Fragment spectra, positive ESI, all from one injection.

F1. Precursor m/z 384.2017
'349.1647': 999 <C19H25O6+ (loss of H2O + NH3)>; '367.1754': 712 <C19H27O7+ (loss of NH3)>; '317.1388': 630 <C18H21O5+ (loss of CH9NO2)>; '289.1436': 578 <C17H21O4+ (loss of C2H9NO3)>; '321.1700': 534 <C18H25O5+ (loss of CH5NO2)>; '335.1494': 531 <C18H23O6+ (loss of CH7NO)>; '303.1591': 453 <C18H23O4+ (loss of CH7NO3)>; '331.1538': 428 <C19H23O5+ (loss of 2 H2O + NH3)>; '271.1331': 403 <C17H19O3+>; '307.1541': 367 <C17H23O5+ (loss of C2H7NO2)>; '243.1385': 330 <C16H19O2+>; '349.2016': 313; '229.1226': 291; '331.1909': 273; '334.1581': 260; '285.1487': 259 <C18H21O3+ (loss of CH9NO4)>; '261.1488': 249 <C16H21O3+>; '275.1281': 228 <C16H19O4+>; '321.1331': 218 <C17H21O6+ (loss of C2H9NO)>; '367.1367': 209; '257.1539': 197 <C17H21O2+>; '247.1332': 189 <C15H19O3+>
ID: Likely formula C19H26O7 ([M+NH4]+, ion C19H30NO7+). tR 7.1 min.

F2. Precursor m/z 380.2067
'345.1700': 999 <C20H25O5+ (loss of H2O + NH3)>; '363.1806': 858 <C20H27O6+ (loss of NH3)>; '327.1594': 505 <C20H23O4+ (loss of 2 H2O + NH3)>; '299.1644': 468 <C19H23O3+ (loss of CH7NO3)>; '317.1750': 439 <C19H25O4+ (loss of CH5NO2)>; '363.1427': 250; '285.1486': 234 <C18H21O3+ (loss of C2H9NO3)>; '380.2085': 212 <C20H30NO6+ (precursor)>; '281.1535': 176 <C19H21O2+ (loss of CH9NO4)>; '303.1592': 176 <C18H23O4+ (loss of C2H7NO2)>; '271.1693': 175 <C18H23O2+>; '345.1327': 163; '331.1547': 162 <C19H23O5+ (loss of CH7NO)>; '257.1538': 159 <C17H21O2+>; '317.1385': 159 <C18H21O5+ (loss of C2H9NO)>; '185.1325': 139 <C14H17+>; '243.1386': 129 <C16H19O2+>; '171.1171': 118 <C13H15+>; '313.1436': 117 <C19H21O4+ (loss of CH9NO2)>; '213.1282': 115 <C15H17O+>; '271.1333': 115 <C17H19O3+>; '267.1378': 112 <C18H19O2+>
ID: Likely formula C20H26O6 ([M+NH4]+, ion C20H30NO6+). tR 7.1 min.

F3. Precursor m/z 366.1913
'349.1646': 999 <C19H25O6+ (loss of NH3)>; '331.1539': 968 <C19H23O5+ (loss of H2O + NH3)>; '176.1435': 660 <C12H18N+>; '303.1591': 540 <C18H23O4+ (loss of CH5NO2)>; '285.1486': 451 <C18H21O3+ (loss of CH7NO3)>; '348.2686': 382; '331.1906': 299; '313.1434': 290 <C19H21O4+ (loss of 2 H2O + NH3)>; '257.1537': 263 <C17H21O2+>; '243.1387': 223 <C16H19O2+>; '271.1331': 219 <C17H19O3+ (loss of C2H9NO3)>; '366.1914': 218 <C19H28NO6+ (precursor)>; '134.0966': 216; '289.1436': 204 <C17H21O4+ (loss of C2H7NO2)>; '317.1389': 189 <C18H21O5+ (loss of CH7NO)>; '313.1801': 187; '349.2016': 184; '145.1011': 183 <C11H13+>; '157.1014': 170 <C12H13+>; '105.0699': 162 <C8H9+>; '225.1282': 157 <C16H17O+>; '131.0856': 156 <C10H11+>
ID: Composition C19H28NO6+; not identified further. tR 7.1 min.

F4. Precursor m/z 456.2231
'169.1225': 999 <C10H17O2+>; '143.1068': 477 <C8H15O2+>; '421.1836': 375; '210.1492': 344 <C12H20NO2+>; '198.1491': 298 <C11H20NO2+>; '103.0391': 256 <C4H7O3+>; '361.1648': 249 <C20H25O6+ (loss of C2H9NO3)>; '389.1595': 247 <C21H25O7+ (loss of CH9NO2)>; '407.1721': 239; '343.1540': 235 <C20H23O5+>; '111.0806': 234 <C7H11O+>; '83.0858': 215 <C6H11+>; '131.0704': 209 <C6H11O3+>; '403.1700': 205; '170.1539': 190 <C10H20NO+>; '375.1800': 190 <C21H27O6+ (loss of CH7NO3)>; '101.0598': 187 <C5H9O2+>; '155.1069': 180 <C9H15O2+>; '439.2003': 173; '371.1476': 167; '379.1771': 166; '393.1950': 164
ID: Composition C22H34NO9+; not identified further. tR 7.1 min.

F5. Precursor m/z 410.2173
'375.1804': 999 <C21H27O6+ (loss of H2O + NH3)>; '393.1912': 743 <C21H29O7+ (loss of NH3)>; '357.1696': 552 <C21H25O5+ (loss of 2 H2O + NH3)>; '329.1750': 523 <C20H25O4+ (loss of CH7NO3)>; '315.1589': 462 <C19H23O4+ (loss of C2H9NO3)>; '375.1421': 448; '343.1543': 444 <C20H23O5+ (loss of CH9NO2)>; '361.1649': 440 <C20H25O6+ (loss of CH7NO)>; '347.1855': 410 <C20H27O5+ (loss of CH5NO2)>; '393.1523': 406; '297.1488': 375 <C19H21O3+>; '333.1698': 320 <C19H25O5+ (loss of C2H7NO2)>; '347.1483': 297 <C19H23O6+ (loss of C2H9NO)>; '315.1225': 293 <C18H19O5+ (loss of C3H13NO2)>; '269.1535': 274 <C18H21O2+>; '255.1377': 259; '283.1329': 245 <C18H19O3+>; '311.1639': 244 <C20H23O3+ (loss of CH9NO4)>; '301.1437': 238 <C18H21O4+>; '329.1378': 237 <C19H21O5+ (loss of C2H11NO2)>; '287.1277': 226; '325.1435': 215 <C20H21O4+ (loss of CH11NO3)>
ID: Likely formula C21H28O7 ([M+NH4]+, ion C21H32NO7+). tR 7.1 min.

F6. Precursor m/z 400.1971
'365.1593': 999 <C19H25O7+ (loss of H2O + NH3)>; '351.1438': 779 <C18H23O7+ (loss of CH7NO)>; '333.1334': 662 <C18H21O6+ (loss of CH9NO2)>; '305.1386': 606 <C17H21O5+ (loss of C2H9NO3)>; '337.1646': 573 <C18H25O6+ (loss of CH5NO2)>; '383.1695': 567 <C19H27O8+ (loss of NH3)>; '365.1969': 540; '287.1281': 508 <C17H19O4+>; '319.1543': 490 <C18H23O5+ (loss of CH7NO3)>; '259.1332': 461 <C16H19O3+>; '347.1482': 444 <C19H23O6+ (loss of 2 H2O + NH3)>; '347.1859': 414; '245.1176': 401; '323.1492': 362 <C17H23O6+ (loss of C2H7NO2)>; '277.1440': 345 <C16H21O4+>; '291.1228': 341 <C16H19O5+>; '217.1224': 307 <C14H17O2+>; '273.1124': 303 <C16H17O4+>; '287.1642': 301 <C18H23O3+>; '333.1699': 301; '273.1487': 298 <C17H21O3+>; '231.1380': 275 <C15H19O2+>
ID: Likely formula C19H26O8 ([M+NH4]+, ion C19H30NO8+). tR 7.1 min.

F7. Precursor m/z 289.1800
'289.1799': 999 <C18H25O3+ (precursor)>; '231.1382': 859 <C15H19O2+ (loss of C3H6O)>; '271.1694': 351 <C18H23O2+ (loss of H2O)>; '213.1275': 252 <C15H17O+ (loss of C3H8O2)>; '229.1586': 227 <C16H21O+ (loss of C2H4O2)>; '219.1381': 155 <C14H19O2+ (loss of C4H6O)>; '205.1225': 147 <C13H17O2+ (loss of C5H8O)>; '189.1274': 142 <C13H17O+>; '187.1119': 141 <C13H15O+>; '85.0650': 134 <C5H9O+>; '175.0756': 119 <C11H11O2+>; '247.1690': 115 <C16H23O2+ (loss of C2H2O)>; '185.1327': 113 <C14H17+>; '135.0805': 101 <C9H11O+>; '171.1169': 94 <C13H15+>; '163.1119': 85 <C11H15O+>; '201.1275': 85 <C14H17O+ (loss of C4H8O2)>; '147.0805': 76 <C10H11O+>; '173.0963': 75 <C12H13O+>; '203.1432': 71 <C14H19O+ (loss of C4H6O2)>; '253.1589': 65 <C18H21O+ (loss of 2 H2O)>; '149.0963': 63 <C10H13O+>
ID: Composition C18H25O3+; not identified further. tR 7.1 min.

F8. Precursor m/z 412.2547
'155.1068': 999 <C9H15O2+>; '117.0547': 303 <C5H9O3+>; '101.0599': 278 <C5H9O2+>; '377.1591': 129; '395.1704': 100; '131.0705': 94 <C6H11O3+>; '377.1978': 94; '363.1441': 91; '317.1389': 80; '99.0442': 78 <C5H7O2+>; '349.1651': 72; '331.1544': 71; '359.1864': 70; '335.1494': 64; '345.1333': 61; '299.1283': 59; '271.1333': 55; '299.1647': 53; '317.1758': 50; '345.1706': 47; '359.1484': 46; '257.1177': 45
ID: Likely formula C18H34O9 ([M+NH4]+, ion C18H38NO9+). tR 7.1 min.

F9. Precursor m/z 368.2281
'129.0910': 999 <C7H13O2+>; '101.0598': 539 <C5H9O2+>; '117.0547': 290 <C5H9O3+>; '141.0910': 209 <C8H13O2+>; '333.1698': 67; '97.0649': 61 <C6H9O+>; '351.1807': 52; '223.1176': 50 <C9H19O6+>; '131.0704': 40 <C6H11O3+>; '287.1642': 34; '305.1748': 30; '315.1590': 29; '87.0806': 26; '351.1428': 26; '333.1327': 21; '273.1487': 21
ID: Likely formula C16H30O8 ([M+NH4]+, ion C16H34NO8+). tR 7.1 min.

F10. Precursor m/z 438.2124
'403.1750': 999 <C22H27O7+ (loss of H2O + NH3)>; '421.1850': 794 <C22H29O8+ (loss of NH3)>; '343.1544': 537 <C20H23O5+ (loss of C2H9NO3)>; '375.1805': 514 <C21H27O6+ (loss of CH5NO2)>; '385.1636': 463; '357.1695': 449 <C21H25O5+ (loss of CH7NO3)>; '403.2141': 441; '371.1492': 440 <C21H23O6+ (loss of CH9NO2)>; '297.1490': 431 <C19H21O3+>; '389.1580': 430; '325.1435': 390 <C20H21O4+>; '385.2024': 385; '315.1594': 347 <C19H23O4+>; '357.2072': 319; '361.1650': 317 <C20H25O6+ (loss of C2H7NO2)>; '255.1384': 288 <C17H19O2+>; '329.1753': 280 <C20H25O4+>; '311.1646': 266 <C20H23O3+>; '283.1333': 252; '269.1527': 240; '325.1804': 236 <C21H25O3+>; '279.1382': 226 <C19H19O2+>
ID: Likely formula C22H28O8 ([M+NH4]+, ion C22H32NO8+). tR 7.1 min.

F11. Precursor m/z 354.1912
'117.0547': 999 <C5H9O3+>; '337.1646': 826 <C18H25O6+ (loss of NH3)>; '319.1540': 785 <C18H23O5+ (loss of H2O + NH3)>; '159.1019': 675 <C8H15O3+>; '291.1591': 498 <C17H23O4+ (loss of CH5NO2)>; '273.1487': 362 <C17H21O3+ (loss of CH7NO3)>; '301.1435': 282 <C18H21O4+ (loss of 2 H2O + NH3)>; '259.1330': 281 <C16H19O3+ (loss of C2H9NO3)>; '305.1384': 267 <C17H21O5+ (loss of CH7NO)>; '231.1383': 234 <C15H19O2+>; '245.1539': 219 <C16H21O2+>; '319.1904': 189; '277.1430': 188 <C16H21O4+ (loss of C2H7NO2)>; '337.1278': 185; '287.1279': 166 <C17H19O4+ (loss of CH9NO2)>; '217.1222': 148 <C14H17O2+>; '301.1796': 146; '241.1225': 136 <C16H17O2+>; '255.1384': 126 <C17H19O2+ (loss of CH9NO4)>; '213.1276': 120 <C15H17O+>; '354.1906': 119 <C18H28NO6+ (precursor)>; '171.1167': 110 <C13H15+>
ID: Likely formula C18H24O6 ([M+NH4]+, ion C18H28NO6+). tR 7.1 min.

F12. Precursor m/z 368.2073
'101.0598': 999 <C5H9O2+>; '129.0911': 594 <C7H13O2+>; '117.0547': 237 <C5H9O3+>; '141.0911': 114 <C8H13O2+>; '333.1702': 96 <C19H25O5+ (loss of H2O + NH3)>; '351.1810': 85 <C19H27O6+ (loss of NH3)>; '131.0704': 51 <C6H11O3+>; '287.1645': 46 <C18H23O3+ (loss of CH7NO3)>; '315.1593': 45 <C19H23O4+ (loss of 2 H2O + NH3)>; '305.1750': 45 <C18H25O4+ (loss of CH5NO2)>; '273.1489': 37; '351.1427': 37; '97.0648': 37; '319.1545': 33; '333.1331': 31; '223.1174': 31; '291.1594': 31; '259.1696': 26; '305.1386': 26; '301.1440': 24; '245.1537': 22
ID: Likely formula C19H26O6 ([M+NH4]+, ion C19H30NO6+). tR 7.1 min.

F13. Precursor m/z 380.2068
'363.1805': 999 <C20H27O6+ (loss of NH3)>; '345.1699': 983 <C20H25O5+ (loss of H2O + NH3)>; '317.1749': 503 <C19H25O4+ (loss of CH5NO2)>; '299.1642': 459 <C19H23O3+ (loss of CH7NO3)>; '327.1594': 412 <C20H23O4+ (loss of 2 H2O + NH3)>; '363.1427': 282; '285.1487': 270 <C18H21O3+ (loss of C2H9NO3)>; '303.1595': 239 <C18H23O4+ (loss of C2H7NO2)>; '345.1326': 229; '271.1691': 225 <C18H23O2+>; '380.2119': 213; '317.1383': 193 <C18H21O5+ (loss of C2H9NO)>; '257.1538': 193 <C17H21O2+>; '331.1539': 189 <C19H23O5+ (loss of CH7NO)>; '281.1537': 187 <C19H21O2+ (loss of CH9NO4)>; '313.1433': 157 <C19H21O4+ (loss of CH9NO2)>; '271.1334': 150 <C17H19O3+>; '243.1384': 149 <C16H19O2+>; '239.1435': 132 <C17H19O+>; '171.1171': 129 <C13H15+>; '267.1380': 129 <C18H19O2+>; '285.1125': 119 <C17H17O4+ (loss of C3H13NO2)>
ID: Likely formula C20H26O6 ([M+NH4]+, ion C20H30NO6+). tR 7.2 min.

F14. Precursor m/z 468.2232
'419.1695': 999 <C22H27O8+ (loss of CH7NO)>; '401.1571': 985; '433.1783': 981; '383.1462': 870; '355.1539': 776 <C21H23O5+>; '373.1647': 689 <C21H25O6+ (loss of C2H9NO3)>; '415.1666': 653; '451.1958': 599 <C23H31O9+ (loss of NH3)>; '337.1433': 575 <C21H21O4+>; '387.1801': 575 <C22H27O6+ (loss of CH7NO3)>; '203.0700': 540 <C12H11O3+>; '433.2279': 539; '391.1754': 508 <C21H27O7+ (loss of C2H7NO2)>; '436.1463': 505; '415.2236': 500; '405.1898': 477; '159.0806': 467 <C11H11O+>; '109.0648': 461 <C7H9O+>; '81.0700': 430 <C6H9+>; '207.0655': 414 <C11H11O4+>; '135.0805': 408 <C9H11O+>; '147.0805': 401 <C10H11O+>
ID: Likely formula C23H30O9 ([M+NH4]+, ion C23H34NO9+). tR 7.2 min.

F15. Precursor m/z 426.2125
'391.1750': 999 <C21H27O7+ (loss of H2O + NH3)>; '409.1866': 619 <C21H29O8+ (loss of NH3)>; '331.1540': 559 <C19H23O5+ (loss of C2H9NO3)>; '359.1489': 557 <C20H23O6+ (loss of CH9NO2)>; '377.1602': 553 <C20H25O7+ (loss of CH7NO)>; '345.1698': 497 <C20H25O5+ (loss of CH7NO3)>; '373.1645': 480 <C21H25O6+ (loss of 2 H2O + NH3)>; '363.1803': 453 <C20H27O6+ (loss of CH5NO2)>; '313.1434': 422 <C19H21O4+>; '285.1487': 370 <C18H21O3+>; '349.1649': 313 <C19H25O6+ (loss of C2H7NO2)>; '271.1330': 311; '303.1592': 284 <C18H23O4+>; '327.1591': 252 <C20H23O4+ (loss of CH9NO4)>; '341.1388': 245 <C20H21O5+ (loss of CH11NO3)>; '243.1386': 242 <C16H19O2+>; '299.1276': 237 <C18H19O4+>; '317.1386': 235 <C18H21O5+>; '317.1751': 224 <C19H25O4+>; '267.1380': 213 <C18H19O2+>; '299.1644': 212 <C19H23O3+>; '229.1224': 210 <C15H17O2+>
ID: Likely formula C21H28O8 ([M+NH4]+, ion C21H32NO8+). tR 7.2 min.

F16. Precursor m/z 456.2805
'101.0598': 999 <C5H9O2+>; '155.1068': 270 <C9H15O2+>; '117.0547': 204 <C5H9O3+>; '131.0704': 79 <C6H11O3+>; '421.1840': 54; '145.0862': 42 <C7H13O3+>; '361.1657': 39; '389.1581': 37; '99.0442': 34; '407.1712': 33; '233.1372': 33; '343.1552': 31; '129.0912': 31; '393.1933': 27; '403.1696': 26; '315.1595': 25; '439.2004': 24; '283.1335': 23; '375.1808': 23; '301.1444': 22; '379.1769': 22; '343.1919': 22
ID: Likely formula C20H38O10 ([M+NH4]+, ion C20H42NO10+). tR 7.2 min.

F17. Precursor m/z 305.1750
'151.0755': 999 <C9H11O2+>; '109.0649': 671 <C7H9O+>; '305.1753': 616 <C18H25O4+ (precursor)>; '287.1645': 346 <C18H23O3+ (loss of H2O)>; '153.0912': 132 <C9H13O2+>; '263.1646': 131 <C16H23O3+ (loss of C2H2O)>; '245.1540': 105 <C16H21O2+ (loss of C2H4O2)>; '259.1693': 100 <C17H23O2+ (loss of CH2O2)>; '107.0857': 85 <C8H11+>; '247.1331': 72 <C15H19O3+ (loss of C3H6O)>; '159.1169': 72 <C12H15+>; '111.0805': 70 <C7H11O+>; '157.1014': 68 <C12H13+>; '203.1067': 66 <C13H15O2+>; '245.1184': 63; '175.1118': 62 <C12H15O+>; '205.1222': 62 <C13H17O2+>; '119.0856': 61 <C9H11+>; '161.0963': 61 <C11H13O+>; '171.1170': 60 <C13H15+>; '187.1118': 60 <C13H15O+>; '277.1799': 59 <C17H25O3+ (loss of CO)>
ID: Composition C18H25O4+; not identified further. tR 7.2 min.

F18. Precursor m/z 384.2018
'349.1646': 999 <C19H25O6+ (loss of H2O + NH3)>; '367.1753': 598 <C19H27O7+ (loss of NH3)>; '321.1698': 547 <C18H25O5+ (loss of CH5NO2)>; '317.1388': 536 <C18H21O5+ (loss of CH9NO2)>; '289.1437': 504 <C17H21O4+ (loss of C2H9NO3)>; '335.1492': 434 <C18H23O6+ (loss of CH7NO)>; '307.1540': 431 <C17H23O5+ (loss of C2H7NO2)>; '303.1591': 405 <C18H23O4+ (loss of CH7NO3)>; '331.1540': 386 <C19H23O5+ (loss of 2 H2O + NH3)>; '271.1331': 367 <C17H19O3+>; '243.1384': 332 <C16H19O2+>; '349.2017': 285; '275.1280': 281 <C16H19O4+>; '229.1226': 236; '247.1336': 230 <C15H19O3+>; '261.1485': 228 <C16H21O3+>; '331.1912': 212; '285.1487': 211 <C18H21O3+ (loss of CH9NO4)>; '299.1279': 179 <C18H19O4+ (loss of CH11NO3)>; '201.1276': 173 <C14H17O+>; '257.1179': 173 <C16H17O3+>; '367.1362': 161
ID: Likely formula C19H26O7 ([M+NH4]+, ion C19H30NO7+). tR 7.2 min.

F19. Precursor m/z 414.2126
'379.1751': 999 <C20H27O7+ (loss of H2O + NH3)>; '365.1599': 761 <C19H25O7+ (loss of CH7NO)>; '181.1224': 726 <C11H17O2+>; '347.1490': 647 <C19H23O6+ (loss of CH9NO2)>; '319.1544': 643 <C18H23O5+ (loss of C2H9NO3)>; '301.1438': 627 <C18H21O4+>; '361.1642': 519 <C20H25O6+ (loss of 2 H2O + NH3)>; '333.1700': 500 <C19H25O5+ (loss of CH7NO3)>; '351.1804': 425 <C19H27O6+ (loss of CH5NO2)>; '397.1873': 421; '259.1333': 376; '273.1488': 349 <C17H21O3+>; '337.1646': 314 <C18H25O6+ (loss of C2H7NO2)>; '305.1381': 297 <C17H21O5+>; '287.1280': 292 <C17H19O4+>; '329.1386': 290 <C19H21O5+ (loss of CH11NO3)>; '315.1591': 286 <C19H23O4+ (loss of CH9NO4)>; '241.1230': 285; '255.1388': 234 <C17H19O2+>; '217.1226': 231 <C14H17O2+>; '347.1859': 231; '203.1066': 231 <C13H15O2+>
ID: Likely formula C20H28O8 ([M+NH4]+, ion C20H32NO8+). tR 7.2 min.

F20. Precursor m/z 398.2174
'363.1805': 999 <C20H27O6+ (loss of H2O + NH3)>; '117.0547': 813 <C5H9O3+>; '159.1018': 573 <C8H15O3+>; '381.1914': 542 <C20H29O7+ (loss of NH3)>; '303.1592': 520 <C18H23O4+ (loss of C2H9NO3)>; '345.1699': 502 <C20H25O5+ (loss of 2 H2O + NH3)>; '317.1750': 484 <C19H25O4+ (loss of CH7NO3)>; '331.1542': 470 <C19H23O5+ (loss of CH9NO2)>; '285.1486': 442 <C18H21O3+>; '335.1853': 396 <C19H27O5+ (loss of CH5NO2)>; '363.1424': 392; '349.1654': 383 <C19H25O6+ (loss of CH7NO)>; '381.1526': 382; '303.1230': 299 <C17H19O5+ (loss of C3H13NO2)>; '349.1280': 289; '335.1487': 284 <C18H23O6+ (loss of C2H9NO)>; '257.1539': 279 <C17H21O2+>; '243.1384': 276; '299.1641': 247 <C19H23O3+ (loss of CH9NO4)>; '289.1435': 246 <C17H21O4+>; '321.1700': 238 <C18H25O5+ (loss of C2H7NO2)>; '271.1331': 231 <C17H19O3+>
ID: Likely formula C20H28O7 ([M+NH4]+, ion C20H32NO7+). tR 7.2 min.

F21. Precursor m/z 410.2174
'375.1805': 999 <C21H27O6+ (loss of H2O + NH3)>; '393.1913': 724 <C21H29O7+ (loss of NH3)>; '357.1698': 529 <C21H25O5+ (loss of 2 H2O + NH3)>; '315.1592': 498 <C19H23O4+ (loss of C2H9NO3)>; '329.1751': 473 <C20H25O4+ (loss of CH7NO3)>; '347.1858': 440 <C20H27O5+ (loss of CH5NO2)>; '343.1543': 422 <C20H23O5+ (loss of CH9NO2)>; '361.1653': 420 <C20H25O6+ (loss of CH7NO)>; '297.1488': 373 <C19H21O3+>; '393.1524': 367; '375.1422': 331; '333.1701': 290 <C19H25O5+ (loss of C2H7NO2)>; '269.1536': 276 <C18H21O2+>; '255.1382': 250; '347.1483': 249 <C19H23O6+ (loss of C2H9NO)>; '311.1644': 246 <C20H23O3+ (loss of CH9NO4)>; '287.1642': 237 <C18H23O3+>; '315.1226': 236 <C18H19O5+ (loss of C3H13NO2)>; '361.1272': 235; '301.1438': 233 <C18H21O4+>; '283.1327': 217 <C18H19O3+>; '325.1436': 205 <C20H21O4+ (loss of CH11NO3)>
ID: Likely formula C21H28O7 ([M+NH4]+, ion C21H32NO7+). tR 7.2 min.

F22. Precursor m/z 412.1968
'101.0598': 999 <C5H9O2+>; '129.0911': 718 <C7H13O2+>; '117.0547': 342 <C5H9O3+>; '377.1590': 319 <C20H25O7+ (loss of H2O + NH3)>; '377.1976': 296; '395.1705': 232 <C20H27O8+ (loss of NH3)>; '317.1389': 221 <C18H21O5+ (loss of C2H9NO3)>; '359.1863': 210; '363.1440': 210 <C19H23O7+ (loss of CH7NO)>; '349.1655': 199 <C19H25O6+ (loss of CH5NO2)>; '141.0910': 182 <C8H13O2+>; '331.1544': 167 <C19H23O5+ (loss of CH7NO3)>; '345.1711': 162; '345.1332': 162 <C19H21O6+ (loss of CH9NO2)>; '299.1649': 159 <C19H23O3+>; '317.1757': 158 <C19H25O4+ (loss of CH5NO4)>; '331.1915': 157; '303.1595': 136 <C18H23O4+>; '299.1284': 133 <C18H19O4+>; '359.1484': 131 <C20H23O6+ (loss of 2 H2O + NH3)>; '271.1335': 130 <C17H19O3+>; '229.1227': 123 <C15H17O2+>
ID: Likely formula C20H26O8 ([M+NH4]+, ion C20H30NO8+). tR 7.2 min.

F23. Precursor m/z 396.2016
'379.1750': 999 <C20H27O7+ (loss of NH3)>; '361.1648': 979 <C20H25O6+ (loss of H2O + NH3)>; '315.1591': 539 <C19H23O4+ (loss of CH7NO3)>; '333.1700': 539 <C19H25O5+ (loss of CH5NO2)>; '301.1437': 528 <C18H21O4+ (loss of C2H9NO3)>; '347.1491': 437 <C19H23O6+ (loss of CH7NO)>; '319.1547': 415 <C18H23O5+ (loss of C2H7NO2)>; '343.1540': 383 <C20H23O5+ (loss of 2 H2O + NH3)>; '329.1385': 347 <C19H21O5+ (loss of CH9NO2)>; '361.2024': 337; '255.1382': 312 <C17H19O2+>; '273.1488': 302 <C17H21O3+>; '283.1331': 293 <C18H19O3+>; '287.1646': 227 <C18H23O3+>; '241.1230': 220; '396.2053': 213 <C20H30NO7+ (precursor)>; '231.1382': 202 <C15H19O2+>; '343.1910': 196; '259.1333': 195 <C16H19O3+>; '269.1539': 191 <C18H21O2+>; '171.1168': 190 <C13H15+>; '227.1074': 184
ID: Likely formula C20H26O7 ([M+NH4]+, ion C20H30NO7+). tR 7.2 min.

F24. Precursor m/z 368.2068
'157.1225': 999 <C9H17O2+>; '125.0962': 604 <C8H13O+>; '97.1012': 330 <C7H13+>; '195.1228': 195 <C8H19O5+>; '89.0598': 134 <C4H9O2+>; '133.0860': 79 <C6H13O3+>; '83.0857': 71 <C6H11+>; '169.1224': 53 <C10H17O2+>; '333.1701': 48 <C19H25O5+ (loss of H2O + NH3)>; '107.0856': 44 <C8H11+>; '351.1806': 35; '305.1751': 28; '287.1644': 24; '81.0701': 21; '177.1123': 21; '315.1593': 21
ID: Likely formula C19H26O6 ([M+NH4]+, ion C19H30NO6+). tR 7.2 min.

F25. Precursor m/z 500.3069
'101.0598': 999 <C5H9O2+>; '155.1068': 637 <C9H15O2+>; '117.0547': 376 <C5H9O3+>; '99.0441': 60 <C5H7O2+>; '131.0704': 52 <C6H11O3+>; '145.0862': 43 <C7H13O3+>; '89.0599': 35; '161.0812': 33; '129.0913': 31; '87.0442': 29; '233.1383': 25; '133.0862': 23; '465.2206': 23; '123.0805': 22; '111.0806': 22; '177.0914': 22; '109.0650': 20; '387.1836': 20
ID: Likely formula C22H42O11 ([M+NH4]+, ion C22H46NO11+). tR 7.2 min.

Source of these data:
Source given for the study: Ocean Environmental Samples
Instrument: Q Exactive
Sample: method: Q Exactive
Study: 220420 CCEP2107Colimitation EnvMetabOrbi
